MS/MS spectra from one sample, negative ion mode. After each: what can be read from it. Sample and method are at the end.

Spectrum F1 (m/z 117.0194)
73.0297 100 C3H5O2- (CO2 lost)
59.0138 61 C2H3O2- (C2H2O2 lost)
117.0202 30 C4H5O4- precursor
99.9256 23
71.0502 9
74.0248 9
99.0086 9 C4H3O3- (H2O lost)
72.0091 6
66.9168 5
Call: Composition C4H5O4-; not identified further. Retention time: 12.2 min. Collision energy 40.

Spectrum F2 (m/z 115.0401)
71.0504 100 C4H7O- (CO2 lost)
115.0404 67 C5H7O3- precursor
97.0294 19 C5H5O2- (H2O lost)
91.8643 12
74.0248 10
71.0138 9 C3H3O2- (C2H4O lost)
Call: Ion C5H7O3-, likely [M-H]- of C5H8O3; structure open. Retention time: 12.1 min. Collision energy 40.
Chance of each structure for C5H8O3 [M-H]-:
  Levulinic acid, CC(=O)CCC(=O)O, p=0.18
  5-oxopentanoate, O=CCCCC(=O)O, p=0.07
  not listed, p=0.75

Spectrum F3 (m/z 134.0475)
134.0473 100 C5H4N5- precursor
107.0363 13 C4H3N4- (HCN lost)
72.0173 3
98.9534 3
Call: Composition C5H4N5-; not identified further. Retention time: 12.2 min. Collision energy 40.

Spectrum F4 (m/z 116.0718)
116.0718 100 C5H10NO2- precursor
73.0298 7 C3H5O2- (C2H5N lost)
59.0136 4 C2H3O2- (C3H7N lost)
99.9256 3
74.0250 3 C2H4NO2- (C3H6 lost)
72.0454 1 C3H6NO- (C2H4O lost)
Call: Composition C5H10NO2-; not identified further. Likely class: Carboxylic acids and derivatives. Retention time: 12.2 min. Collision energy 40.

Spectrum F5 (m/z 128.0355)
128.0355 100 C5H6NO3- precursor
82.0302 2 C4H4NO- (CH2O2 lost)
84.0453 2 C4H6NO- (CO2 lost)
Call: Composition C5H6NO3-; not identified further. Likely class: Carboxylic acids and derivatives. Retention time: 12.2 min. Collision energy 40.

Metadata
Organism: Mus musculus
Acquired on: Thermo Q Exactive Plus Orbitrap
Preparation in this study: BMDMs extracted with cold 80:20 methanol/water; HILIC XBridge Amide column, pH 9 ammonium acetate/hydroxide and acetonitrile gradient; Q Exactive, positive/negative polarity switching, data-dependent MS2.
Genotype: ApoE knockout
Treatment: untreated
Material: bone marrow-derived macrophages
Run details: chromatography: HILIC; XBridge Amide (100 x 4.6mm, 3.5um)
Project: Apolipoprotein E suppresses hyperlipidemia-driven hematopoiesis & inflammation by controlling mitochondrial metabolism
